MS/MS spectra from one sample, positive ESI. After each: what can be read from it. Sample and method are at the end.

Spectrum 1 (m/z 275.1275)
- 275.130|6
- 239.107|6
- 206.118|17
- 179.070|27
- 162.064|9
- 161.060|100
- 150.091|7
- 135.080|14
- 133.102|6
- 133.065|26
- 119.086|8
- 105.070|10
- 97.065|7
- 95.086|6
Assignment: The ion is C16H19O4+. Observed at 3.7 min.
Fragment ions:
95.086 C7H11+ (loss of C9H8O4)
97.065 C6H9O+ (loss of C10H10O3)
105.070 C8H9+ (loss of C8H10O4)
119.086 C9H11+ (loss of C7H8O4)
133.065 C9H9O+ (loss of C7H10O3)
133.102 C10H13+ (loss of C6H6O4)
135.080 C9H11O+ (loss of C7H8O3)
161.060 C10H9O2+ (loss of C6H10O2)
179.070 C10H11O3+ (loss of C6H8O)
239.107 C16H15O2+ (loss of 2 H2O)
275.130 precursor

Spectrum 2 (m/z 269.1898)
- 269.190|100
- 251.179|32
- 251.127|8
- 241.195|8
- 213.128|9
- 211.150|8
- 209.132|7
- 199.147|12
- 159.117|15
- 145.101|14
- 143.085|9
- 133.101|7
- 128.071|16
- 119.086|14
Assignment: The ion is C19H25O+. Observed at 3.8 min.
Ranked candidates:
6-Dehydrotestosterone, CC12CCC(=O)C=C1C=CC1C2CCC2(C)C(O)CCC12 as [M+H-H2O]+, p=29%
CC1CC=C2C3C=CC4=CC(=O)CCC4(C)C3CCC21 as [M+H]+, p=6%
CC12CCC=CC1=CCC1C2=CCC2(C)C(=O)CCC12 as [M+H]+, p=3%
something else, p=62%
Fragment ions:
119.086 C9H11+ (loss of C10H14O)
133.101 C10H13+ (loss of C9H12O)
145.101 C11H13+ (loss of C8H12O)
159.117 C12H15+ (loss of C7H10O)
209.132 C16H17+ (loss of C3H8O)
213.128 C15H17O+ (loss of C4H8)
241.195 C18H25+ (loss of CO)
251.179 C19H23+ (loss of H2O)
269.190 precursor

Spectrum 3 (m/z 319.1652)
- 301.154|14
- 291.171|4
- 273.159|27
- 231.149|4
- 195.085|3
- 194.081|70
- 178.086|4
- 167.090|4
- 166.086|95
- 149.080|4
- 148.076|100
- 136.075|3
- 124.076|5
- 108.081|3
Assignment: C17H23N2O4+; most likely C17H22N2O4 as [M+H]+. No structure assigned. Observed at 3.6 min.
Fragment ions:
124.076 C7H10NO+ (loss of C10H13NO3)
148.076 C9H10NO+ (loss of C8H13NO3)
166.086 C9H12NO2+ (loss of C8H11NO2)
178.086 C10H12NO2+ (loss of C7H11NO2)
194.081 C10H12NO3+ (loss of C7H11NO)
273.159 C16H21N2O2+ (loss of CH2O2)
291.171 C16H23N2O3+ (loss of CO)
301.154 C17H21N2O3+ (loss of H2O)

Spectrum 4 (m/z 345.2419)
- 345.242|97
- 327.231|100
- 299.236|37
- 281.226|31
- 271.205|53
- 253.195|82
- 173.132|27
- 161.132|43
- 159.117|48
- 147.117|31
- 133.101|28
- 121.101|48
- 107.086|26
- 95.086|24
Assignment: The ion is C22H33O3+. Observed at 3.9 min.
Ranked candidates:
Dinorhyocholic acid, CC(C(=O)O)C1CCC2C3C(O)C(O)C4CC(O)CCC4(C)C3CCC12C as [M+H-2H2O]+, p=17%
CC1C(=O)OC2CC3C4CCC5CC6OC6CC5(C)C4CCC3(C)C21 as [M+H]+, p=9%
CC1C(=O)OC2CC3C4CCC5CC(O)C(O)CC5(C)C4CCC3(C)C21 as [M+H-H2O]+, p=7%
CC(C(=O)O)C1CCC2C3CC(=O)C45CC4CCC5(C)C3CCC12C as [M+H]+, p=4%
CC1C(=O)OC2CC3C4CCC5CC(=O)CCC5(C)C4CCC3(C)C21 as [M+H]+, p=4%
something else, p=59%
Fragment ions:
95.086 C7H11+
107.086 C8H11+
121.101 C9H13+
133.101 C10H13+
147.117 C11H15+ (loss of C11H18O3)
159.117 C12H15+ (loss of C10H18O3)
161.132 C12H17+ (loss of C10H16O3)
253.195 C19H25+ (loss of C3H8O3)
271.205 C19H27O+ (loss of C3H6O2)
281.226 C21H29+ (loss of CH2O2 + H2O)
327.231 C22H31O2+ (loss of H2O)
345.242 precursor

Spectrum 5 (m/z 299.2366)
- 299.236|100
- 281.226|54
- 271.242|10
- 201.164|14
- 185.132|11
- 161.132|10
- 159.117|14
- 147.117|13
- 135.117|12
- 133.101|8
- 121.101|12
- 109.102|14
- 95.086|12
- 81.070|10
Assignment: The ion is C21H31O+. Observed at 4.0 min.
Fragment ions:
81.070 C6H9+
95.086 C7H11+
109.102 C8H13+ (loss of C13H18O)
121.101 C9H13+ (loss of C12H18O)
133.101 C10H13+ (loss of C11H18O)
135.117 C10H15+ (loss of C11H16O)
147.117 C11H15+ (loss of C10H16O)
159.117 C12H15+ (loss of C9H16O)
161.132 C12H17+ (loss of C9H14O)
185.132 C14H17+ (loss of C7H14O)
201.164 C15H21+ (loss of C6H10O)
271.242 C20H31+ (loss of CO)
281.226 C21H29+ (loss of H2O)
299.236 precursor

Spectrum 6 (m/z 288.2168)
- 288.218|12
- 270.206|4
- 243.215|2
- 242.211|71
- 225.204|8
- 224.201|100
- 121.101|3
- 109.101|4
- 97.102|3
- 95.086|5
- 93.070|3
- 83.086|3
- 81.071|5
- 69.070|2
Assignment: The ion is C15H30NO4+. Likely class: Carboxylic acids and derivatives. Observed at 3.8 min.
Fragment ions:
81.071 C6H9+
95.086 C7H11+ (loss of C8H19NO4)
109.101 C8H13+ (loss of C7H17NO4)
224.201 C14H26NO+ (loss of CH2O2 + H2O)
242.211 C14H28NO2+ (loss of CH2O2)
288.218 precursor

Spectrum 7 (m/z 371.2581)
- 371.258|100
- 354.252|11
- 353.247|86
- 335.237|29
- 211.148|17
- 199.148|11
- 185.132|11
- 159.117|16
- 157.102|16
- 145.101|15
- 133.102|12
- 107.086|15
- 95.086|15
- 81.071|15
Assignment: The ion is C24H35O3+. Likely class: Steroids and steroid derivatives. Observed at 3.7 min.
Fragment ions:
81.071 C6H9+
95.086 C7H11+
107.086 C8H11+
133.102 C10H13+
145.101 C11H13+
157.102 C12H13+
159.117 C12H15+
185.132 C14H17+ (loss of C10H18O3)
199.148 C15H19+ (loss of C9H16O3)
211.148 C16H19+ (loss of C8H16O3)
335.237 C24H31O+ (loss of 2 H2O)
353.247 C24H33O2+ (loss of H2O)
371.258 precursor

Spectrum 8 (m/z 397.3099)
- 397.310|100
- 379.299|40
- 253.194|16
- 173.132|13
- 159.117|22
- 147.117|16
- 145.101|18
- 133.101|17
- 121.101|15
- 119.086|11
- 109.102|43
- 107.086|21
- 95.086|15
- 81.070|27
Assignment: The ion is C27H41O2+. Likely class: Steroids and steroid derivatives. Observed at 3.6 min.
Fragment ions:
81.070 C6H9+
95.086 C7H11+
107.086 C8H11+
109.102 C8H13+
119.086 C9H11+
121.101 C9H13+
133.101 C10H13+
145.101 C11H13+
147.117 C11H15+
159.117 C12H15+
173.132 C13H17+
379.299 C27H39O+ (loss of H2O)
397.310 precursor

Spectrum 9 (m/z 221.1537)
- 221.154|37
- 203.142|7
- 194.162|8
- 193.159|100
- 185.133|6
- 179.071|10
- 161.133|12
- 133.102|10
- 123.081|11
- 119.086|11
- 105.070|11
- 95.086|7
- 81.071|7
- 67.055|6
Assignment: The ion is C14H21O2+. Observed at 3.7 min.
Fragment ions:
67.055 C5H7+ (loss of C9H14O2)
81.071 C6H9+ (loss of C8H12O2)
95.086 C7H11+ (loss of C7H10O2)
105.070 C8H9+ (loss of C6H12O2)
119.086 C9H11+ (loss of C5H10O2)
123.081 C8H11O+ (loss of C6H10O)
133.102 C10H13+ (loss of C4H8O2)
161.133 C12H17+ (loss of C2H4O2)
185.133 C14H17+ (loss of 2 H2O)
193.159 C13H21O+ (loss of CO)
221.154 precursor

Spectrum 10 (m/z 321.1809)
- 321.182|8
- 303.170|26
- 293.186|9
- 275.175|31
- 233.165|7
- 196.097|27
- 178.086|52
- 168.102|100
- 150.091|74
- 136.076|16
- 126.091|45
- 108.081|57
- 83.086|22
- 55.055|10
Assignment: C17H25N2O4+; most likely C17H24N2O4 as [M+H]+. No structure assigned. Observed at 3.7 min.
Fragment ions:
55.055 C4H7+
83.086 C6H11+
108.081 C7H10N+
126.091 C7H12NO+ (loss of C10H13NO3)
136.076 C8H10NO+ (loss of C9H15NO3)
150.091 C9H12NO+ (loss of C8H13NO3)
168.102 C9H14NO2+ (loss of C8H11NO2)
178.086 C10H12NO2+ (loss of C7H13NO2)
196.097 C10H14NO3+ (loss of C7H11NO)
233.165 C14H21N2O+ (loss of C3H4O3)
275.175 C16H23N2O2+ (loss of CH2O2)
293.186 C16H25N2O3+ (loss of CO)
303.170 C17H23N2O3+ (loss of H2O)
321.182 precursor

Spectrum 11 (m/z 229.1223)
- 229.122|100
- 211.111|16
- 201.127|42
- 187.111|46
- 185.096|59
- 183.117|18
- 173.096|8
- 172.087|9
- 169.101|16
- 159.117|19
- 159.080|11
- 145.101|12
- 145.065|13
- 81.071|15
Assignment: The ion is C15H17O2+. Observed at 4.0 min.
Fragment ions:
81.071 C6H9+ (loss of C9H8O2)
145.065 C10H9O+ (loss of C5H8O)
145.101 C11H13+ (loss of C4H4O2)
159.080 C11H11O+ (loss of C4H6O)
159.117 C12H15+ (loss of C3H2O2)
169.101 C13H13+ (loss of C2H4O2)
173.096 C12H13O+ (loss of C3H4O)
183.117 C14H15+ (loss of CH2O2)
185.096 C13H13O+ (loss of C2H4O)
187.111 C13H15O+ (loss of C2H2O)
201.127 C14H17O+ (loss of CO)
211.111 C15H15O+ (loss of H2O)
229.122 precursor

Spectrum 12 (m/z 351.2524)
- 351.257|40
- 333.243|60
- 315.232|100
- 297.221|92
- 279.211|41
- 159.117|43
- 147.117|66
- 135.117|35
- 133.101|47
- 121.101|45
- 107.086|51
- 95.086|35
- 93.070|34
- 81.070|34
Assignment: C21H35O4+; most likely C21H34O4 as [M+H]+. No structure assigned. Likely class: Steroids and steroid derivatives. Observed at 4.0 min.
Ranked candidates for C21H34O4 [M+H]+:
3alpha,20alpha,21-Trihydroxy-5beta-pregnane-11-one, CC12CC(=O)C3C(CCC4CC(O)CCC43C)C1CCC2C(O)CO, p=30%
Pregnanetriolone, CC(O)C1(O)CCC2C3CCC4CC(O)CCC4(C)C3C(=O)CC21C, p=7%
something else, p=63%
Fragment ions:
81.070 C6H9+
93.070 C7H9+
95.086 C7H11+
107.086 C8H11+
121.101 C9H13+
133.101 C10H13+
135.117 C10H15+
147.117 C11H15+
159.117 C12H15+ (loss of C9H20O4)
279.211 C21H27+ (loss of H8O4)
297.221 C21H29O+ (loss of 3 H2O)
315.232 C21H31O2+ (loss of 2 H2O)
333.243 C21H33O3+ (loss of H2O)
351.257 precursor

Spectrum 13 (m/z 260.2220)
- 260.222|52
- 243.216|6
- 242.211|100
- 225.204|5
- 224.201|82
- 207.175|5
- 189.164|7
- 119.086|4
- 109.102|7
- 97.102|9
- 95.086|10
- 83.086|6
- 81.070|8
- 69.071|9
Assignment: C14H30NO3+; most likely C14H29NO3 as [M+H]+. No structure assigned. Likely class: Fatty Acyls. Observed at 3.5 min.
Fragment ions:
69.071 C5H9+ (loss of C9H21NO3)
81.070 C6H9+ (loss of C8H21NO3)
83.086 C6H11+ (loss of C8H19NO3)
95.086 C7H11+ (loss of C7H19NO3)
97.102 C7H13+ (loss of C7H17NO3)
109.102 C8H13+ (loss of C6H17NO3)
119.086 C9H11+ (loss of C5H19NO3)
189.164 C14H21+ (loss of H9NO3)
207.175 C14H23O+ (loss of 2 H2O + NH3)
224.201 C14H26NO+ (loss of 2 H2O)
242.211 C14H28NO2+ (loss of H2O)
260.222 precursor

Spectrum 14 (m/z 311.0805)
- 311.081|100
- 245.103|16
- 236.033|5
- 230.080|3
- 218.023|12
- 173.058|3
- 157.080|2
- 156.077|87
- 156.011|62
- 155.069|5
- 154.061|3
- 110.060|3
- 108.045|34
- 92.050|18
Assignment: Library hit: Sulfadimethoxine; C12H14N4O4S; [M+H]+; O(C)c1cc(NS(=O)(=O)c2ccc(N)cc2)nc(OC)n1. Ambiguous: Sulfadoxine (COc1ncnc(NS(=O)(=O)c2ccc(N)cc2)c1OC) fits too. (Benzenoids / Benzene and substituted derivatives). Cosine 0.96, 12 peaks. Observed at 3.6 min.
Fragment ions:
92.050 C6H6N+
108.045 C6H6NO+
110.060 C6H8NO+
154.061 C6H8N3O2+ (loss of C6H7NO2S)
156.011 C6H6NO2S+ (loss of C6H9N3O2)
156.077 C6H10N3O2+ (loss of C6H5NO2S)
218.023 C6H8N3O4S+ (loss of C6H7N)
245.103 C12H13N4O2+ (loss of H2O2S)
311.081 precursor

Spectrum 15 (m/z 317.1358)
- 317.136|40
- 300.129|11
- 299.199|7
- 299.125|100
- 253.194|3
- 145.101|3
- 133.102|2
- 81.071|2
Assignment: C16H22NaO5+; most likely C16H22O5 as [M+Na]+. No structure assigned. Observed at 3.7 min.
Fragment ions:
299.125 C16H20NaO4+ (loss of H2O)
317.136 precursor

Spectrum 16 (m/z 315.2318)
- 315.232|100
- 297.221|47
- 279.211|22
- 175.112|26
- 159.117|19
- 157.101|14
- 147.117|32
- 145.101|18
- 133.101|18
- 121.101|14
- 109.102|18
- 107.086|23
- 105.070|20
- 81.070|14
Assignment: The ion is C21H31O2+. Observed at 4.0 min.
Fragment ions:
81.070 C6H9+
105.070 C8H9+
107.086 C8H11+
109.102 C8H13+
121.101 C9H13+ (loss of C12H18O2)
133.101 C10H13+ (loss of C11H18O2)
145.101 C11H13+ (loss of C10H18O2)
147.117 C11H15+ (loss of C10H16O2)
157.101 C12H13+ (loss of C9H18O2)
159.117 C12H15+ (loss of C9H16O2)
175.112 C12H15O+ (loss of C9H16O)
279.211 C21H27+ (loss of 2 H2O)
297.221 C21H29O+ (loss of H2O)
315.232 precursor

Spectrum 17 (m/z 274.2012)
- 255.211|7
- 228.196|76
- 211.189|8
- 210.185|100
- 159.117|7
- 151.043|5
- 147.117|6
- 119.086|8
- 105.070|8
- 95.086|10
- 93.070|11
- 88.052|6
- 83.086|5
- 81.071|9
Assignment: C14H28NO4+; most likely C14H27NO4 as [M+H]+. No structure assigned. Observed at 3.5 min.
Ranked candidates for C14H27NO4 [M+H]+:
2-aminotetradecanedioic acid, NC(CCCCCCCCCCCC(=O)O)C(=O)O, p=28%
O=C(O)CCCCCCCCCCCNCC(=O)O (in silico), p=6%
something else, p=66%
Fragment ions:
81.071 C6H9+ (loss of C8H19NO4)
83.086 C6H11+ (loss of C8H17NO4)
93.070 C7H9+ (loss of C7H19NO4)
95.086 C7H11+ (loss of C7H17NO4)
105.070 C8H9+ (loss of C6H19NO4)
119.086 C9H11+ (loss of C5H17NO4)
147.117 C11H15+ (loss of C3H13NO4)
159.117 C12H15+ (loss of C2H13NO4)
210.185 C13H24NO+ (loss of CH2O2 + H2O)
228.196 C13H26NO2+ (loss of CH2O2)

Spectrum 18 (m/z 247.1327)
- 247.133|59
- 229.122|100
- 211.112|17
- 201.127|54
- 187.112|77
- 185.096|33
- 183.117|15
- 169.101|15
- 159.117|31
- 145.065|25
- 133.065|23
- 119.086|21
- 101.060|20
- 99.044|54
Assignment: The ion is C15H19O3+. Observed at 4.0 min.
Fragment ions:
99.044 C5H7O2+ (loss of C10H12O)
101.060 C5H9O2+ (loss of C10H10O)
119.086 C9H11+ (loss of C6H8O3)
133.065 C9H9O+ (loss of C6H10O2)
145.065 C10H9O+ (loss of C5H10O2)
159.117 C12H15+ (loss of C3H4O3)
169.101 C13H13+ (loss of C2H6O3)
183.117 C14H15+ (loss of CH2O2 + H2O)
185.096 C13H13O+ (loss of C2H6O2)
187.112 C13H15O+ (loss of C2H4O2)
201.127 C14H17O+ (loss of CH2O2)
211.112 C15H15O+ (loss of 2 H2O)
229.122 C15H17O2+ (loss of H2O)
247.133 precursor

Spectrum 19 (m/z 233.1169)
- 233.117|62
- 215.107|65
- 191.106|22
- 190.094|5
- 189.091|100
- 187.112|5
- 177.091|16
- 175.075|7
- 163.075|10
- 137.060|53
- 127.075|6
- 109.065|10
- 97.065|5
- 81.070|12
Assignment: The ion is C14H17O3+. Observed at 3.9 min.
Fragment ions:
81.070 C6H9+ (loss of C8H8O3)
97.065 C6H9O+ (loss of C8H8O2)
109.065 C7H9O+ (loss of C7H8O2)
127.075 C7H11O2+ (loss of C7H6O)
137.060 C8H9O2+ (loss of C6H8O)
163.075 C10H11O2+ (loss of C4H6O)
175.075 C11H11O2+ (loss of C3H6O)
177.091 C11H13O2+ (loss of C3H4O)
187.112 C13H15O+ (loss of CH2O2)
189.091 C12H13O2+ (loss of C2H4O)
191.106 C12H15O2+ (loss of C2H2O)
215.107 C14H15O2+ (loss of H2O)
233.117 precursor

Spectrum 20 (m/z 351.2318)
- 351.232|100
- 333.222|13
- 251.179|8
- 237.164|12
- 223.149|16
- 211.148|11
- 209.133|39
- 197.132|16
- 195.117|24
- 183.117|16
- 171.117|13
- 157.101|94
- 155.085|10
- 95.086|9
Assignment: The ion is C24H31O2+. Observed at 3.9 min.
Fragment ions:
95.086 C7H11+
155.085 C12H11+ (loss of C12H20O2)
157.101 C12H13+ (loss of C12H18O2)
171.117 C13H15+ (loss of C11H16O2)
183.117 C14H15+ (loss of C10H16O2)
195.117 C15H15+ (loss of C9H16O2)
197.132 C15H17+ (loss of C9H14O2)
209.133 C16H17+ (loss of C8H14O2)
211.148 C16H19+ (loss of C8H12O2)
223.149 C17H19+ (loss of C7H12O2)
237.164 C18H21+ (loss of C6H10O2)
251.179 C19H23+ (loss of C5H8O2)
333.222 C24H29O+ (loss of H2O)
351.232 precursor

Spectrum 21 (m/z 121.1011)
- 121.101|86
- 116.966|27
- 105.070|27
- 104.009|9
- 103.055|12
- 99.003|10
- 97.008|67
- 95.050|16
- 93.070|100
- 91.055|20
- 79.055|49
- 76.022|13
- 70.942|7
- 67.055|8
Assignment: The ion is C9H13+. Observed at 3.7 min.
Fragment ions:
67.055 C5H7+ (loss of C4H6)
79.055 C6H7+ (loss of C3H6)
91.055 C7H7+ (loss of C2H6)
93.070 C7H9+ (loss of C2H4)
105.070 C8H9+ (loss of CH4)
121.101 precursor

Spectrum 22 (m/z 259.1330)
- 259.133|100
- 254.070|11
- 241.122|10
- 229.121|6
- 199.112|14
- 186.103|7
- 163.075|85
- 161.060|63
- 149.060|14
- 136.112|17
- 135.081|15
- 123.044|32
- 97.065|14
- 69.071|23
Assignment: The ion is C16H19O3+. Observed at 3.7 min.
Fragment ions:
69.071 C5H9+ (loss of C11H10O3)
97.065 C6H9O+ (loss of C10H10O2)
123.044 C7H7O2+ (loss of C9H12O)
135.081 C9H11O+ (loss of C7H8O2)
149.060 C9H9O2+ (loss of C7H10O)
161.060 C10H9O2+ (loss of C6H10O)
163.075 C10H11O2+ (loss of C6H8O)
199.112 C14H15O+ (loss of C2H4O2)
241.122 C16H17O2+ (loss of H2O)
259.133 precursor

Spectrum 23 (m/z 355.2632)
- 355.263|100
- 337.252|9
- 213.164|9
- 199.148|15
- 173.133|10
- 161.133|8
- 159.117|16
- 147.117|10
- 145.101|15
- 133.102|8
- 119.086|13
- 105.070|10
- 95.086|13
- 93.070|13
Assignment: The ion is C24H35O2+. Observed at 3.9 min.
Fragment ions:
93.070 C7H9+
95.086 C7H11+
105.070 C8H9+
119.086 C9H11+
133.102 C10H13+
145.101 C11H13+
147.117 C11H15+
159.117 C12H15+ (loss of C12H20O2)
161.133 C12H17+ (loss of C12H18O2)
173.133 C13H17+ (loss of C11H18O2)
199.148 C15H19+ (loss of C9H16O2)
213.164 C16H21+ (loss of C8H14O2)
355.263 precursor

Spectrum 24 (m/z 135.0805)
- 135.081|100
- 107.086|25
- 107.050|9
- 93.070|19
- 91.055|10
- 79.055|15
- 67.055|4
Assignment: The ion is C9H11O+. Observed at 3.7 min.
Fragment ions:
67.055 C5H7+ (loss of C4H4O)
79.055 C6H7+ (loss of C3H4O)
91.055 C7H7+ (loss of C2H4O)
93.070 C7H9+ (loss of C2H2O)
107.050 C7H7O+ (loss of C2H4)
107.086 C8H11+ (loss of CO)
135.081 precursor

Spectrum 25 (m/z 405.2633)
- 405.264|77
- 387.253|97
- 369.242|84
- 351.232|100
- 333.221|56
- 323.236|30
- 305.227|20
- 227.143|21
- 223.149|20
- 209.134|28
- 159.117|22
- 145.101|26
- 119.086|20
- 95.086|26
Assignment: C24H37O5+; most likely C24H36O5 as [M+H]+. No structure assigned. Likely class: Steroids and steroid derivatives. Observed at 4.0 min.
Ranked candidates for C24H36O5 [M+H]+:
12alpha-hydroxy-3,7-diketocholanic acid, CC(CCC(=O)O)C1CCC2C3C(=O)CC4CC(=O)CCC4(C)C3CC(O)C12C, p=15%
3alpha,12alpha-Dihydroxy-6-oxo-5beta-chol-7-en-24-oic Acid, CC(CCC(=O)O)C1CCC2C3=CC(=O)C4CC(O)CCC4(C)C3CC(O)C21C, p=9%
6,7-diketolithocholic acid, CC(CCC(=O)O)C1CCC2C3C(=O)C(=O)C4CC(O)CCC4(C)C3CCC12C, p=4%
3alpha-Hydroxy-1,7-dioxo-5beta-cholan-24-oic Acid, CC(CCC(=O)O)C1CCC2C3C(=O)CC4CC(O)CC(=O)C4(C)C3CCC12C, p=4%
2beta,3beta-Dihydroxy-6-oxo-5alpha-chol-7-en-24-oic acid, CC(CCC(=O)O)C1CCC2C3=CC(=O)C4CC(O)C(O)CC4(C)C3CCC21C, p=3%
something else, p=65%
Fragment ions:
95.086 C7H11+
119.086 C9H11+
145.101 C11H13+
159.117 C12H15+
227.143 C16H19O+ (loss of C8H18O4)
305.227 C23H29+ (loss of CH8O5)
323.236 C23H31O+ (loss of CH6O4)
333.221 C24H29O+ (loss of H8O4)
351.232 C24H31O2+ (loss of 3 H2O)
369.242 C24H33O3+ (loss of 2 H2O)
387.253 C24H35O4+ (loss of H2O)
405.264 precursor

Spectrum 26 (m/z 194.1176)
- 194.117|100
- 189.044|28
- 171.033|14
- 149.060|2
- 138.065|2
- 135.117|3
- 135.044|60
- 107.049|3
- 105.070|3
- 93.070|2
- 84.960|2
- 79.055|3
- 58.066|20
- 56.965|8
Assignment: The ion is C11H16NO2+. Observed at 3.7 min.
Ranked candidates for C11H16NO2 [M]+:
(4-carboxyphenyl)methyl-trimethylazanium, C[N+](C)(C)Cc1ccc(C(=O)O)cc1, p=25%
(3-carboxyphenyl)methyl-trimethylazanium, C[N+](C)(C)Cc1cccc(C(=O)O)c1, p=13%
something else, p=62%
Fragment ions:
58.066 C3H8N+ (loss of C8H8O2)
79.055 C6H7+ (loss of C5H9NO2)
93.070 C7H9+ (loss of C4H7NO2)
105.070 C8H9+ (loss of C3H7NO2)
107.049 C7H7O+ (loss of C4H9NO)
135.044 C8H7O2+ (loss of C3H9N)
135.117 C10H15+ (loss of CHNO2)
149.060 C9H9O2+ (loss of C2H7N)
194.117 precursor

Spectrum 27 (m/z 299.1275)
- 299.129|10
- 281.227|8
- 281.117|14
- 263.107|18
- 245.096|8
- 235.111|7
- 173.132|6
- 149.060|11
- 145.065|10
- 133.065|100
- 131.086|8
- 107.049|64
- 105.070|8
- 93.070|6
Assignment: [M+H]+ of Enterolactone (C18H18O4); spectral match. O=C1OCC(Cc2cccc(O)c2)C1Cc1cccc(O)c1. (Lignans, neolignans and related compounds / Furanoid lignans). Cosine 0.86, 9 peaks. Observed at 3.6 min.
Fragment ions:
105.070 C8H9+ (loss of C10H10O4)
107.049 C7H7O+ from *Cc1cccc(O)c1
133.065 C9H9O+ (loss of C9H10O3)
145.065 C10H9O+ (loss of C8H10O3)
149.060 C9H9O2+ (loss of C9H10O2)
245.096 C18H13O+ (loss of 3 H2O)
263.107 C18H15O2+ (loss of 2 H2O)
281.117 C18H17O3+ (loss of H2O)
299.129 precursor

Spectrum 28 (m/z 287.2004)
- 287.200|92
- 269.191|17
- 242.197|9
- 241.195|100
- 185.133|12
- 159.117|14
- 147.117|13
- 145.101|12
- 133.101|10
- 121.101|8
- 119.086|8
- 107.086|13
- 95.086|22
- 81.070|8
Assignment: The ion is C19H27O2+. Observed at 3.7 min.
Fragment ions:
81.070 C6H9+
95.086 C7H11+ (loss of C12H16O2)
107.086 C8H11+ (loss of C11H16O2)
119.086 C9H11+ (loss of C10H16O2)
121.101 C9H13+ (loss of C10H14O2)
133.101 C10H13+ (loss of C9H14O2)
145.101 C11H13+ (loss of C8H14O2)
147.117 C11H15+ (loss of C8H12O2)
159.117 C12H15+ (loss of C7H12O2)
185.133 C14H17+ (loss of C5H10O2)
241.195 C18H25+ (loss of CH2O2)
269.191 C19H25O+ (loss of H2O)
287.200 precursor

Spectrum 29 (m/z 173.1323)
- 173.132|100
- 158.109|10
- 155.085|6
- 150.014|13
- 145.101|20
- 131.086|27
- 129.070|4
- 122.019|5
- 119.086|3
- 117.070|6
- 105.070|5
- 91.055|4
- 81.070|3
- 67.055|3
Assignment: The ion is C13H17+. Observed at 4.0 min.
Ranked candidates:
4,6,7-trimethyl-1,2,3,4-tetrahydronaphthalen-1-ol, Cc1cc2c(cc1C)C(O)CCC2C as [M+H-H2O]+, p=5%
2,2,4,7-tetramethyl-1,3-dihydroinden-1-ol, Cc1ccc(C)c2c1CC(C)(C)C2O as [M+H-H2O]+, p=4%
1,1,6-Trimethyl-1,2-dihydronaphthalene, Cc1ccc2c(c1)C=CCC2(C)C as [M+H]+, p=3%
something else, p=88%
Fragment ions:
67.055 C5H7+ (loss of C8H10)
81.070 C6H9+ (loss of C7H8)
91.055 C7H7+ (loss of C6H10)
105.070 C8H9+ (loss of C5H8)
117.070 C9H9+ (loss of C4H8)
119.086 C9H11+ (loss of C4H6)
129.070 C10H9+ (loss of C3H8)
131.086 C10H11+ (loss of C3H6)
145.101 C11H13+ (loss of C2H4)
158.109 C12H14+•
173.132 precursor

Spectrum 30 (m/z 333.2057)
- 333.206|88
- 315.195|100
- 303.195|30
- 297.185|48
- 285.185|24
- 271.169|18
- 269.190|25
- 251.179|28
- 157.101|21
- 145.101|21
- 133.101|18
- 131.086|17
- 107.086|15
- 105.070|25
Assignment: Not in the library, but it fragments like 14-Hydroxy-Parthenolide (C=C1C(=O)OC2C1CCC(CO)=CCCC1(C)OC21) offset by +68.0626 = +C5H8. (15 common, 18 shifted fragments) Ion C20H29O4+, neutral C20H28O4. The formula is firmer than the structure. Observed at 3.9 min.
Fragment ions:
105.070 C8H9+
107.086 C8H11+
131.086 C10H11+
133.101 C10H13+
145.101 C11H13+ (loss of C9H16O4)
157.101 C12H13+ (loss of C8H16O4)
251.179 C19H23+ (loss of CH6O4)
269.190 C19H25O+ (loss of CH2O2 + H2O)
285.185 C19H25O2+ (loss of CH4O2)
297.185 C20H25O2+ (loss of 2 H2O)
303.195 C19H27O3+ (loss of CH2O)
315.195 C20H27O3+ (loss of H2O)
333.206 precursor

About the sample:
Organism or sample type: Rattus norvegicus
MS platform: Q Exactive
Sleep: ad libitum
Strain: Sprague Dawley
Method: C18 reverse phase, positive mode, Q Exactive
Latitude and longitude as deposited: 42.06 N, 87.67 W
Extract: methanol-water methanol-water (1:1)
Treatment: prebiotic diet (GOS and polydextrose)
Material: feces
Time: time point 4
Dataset: ONR Primary - Stool and Plasma
Keywords: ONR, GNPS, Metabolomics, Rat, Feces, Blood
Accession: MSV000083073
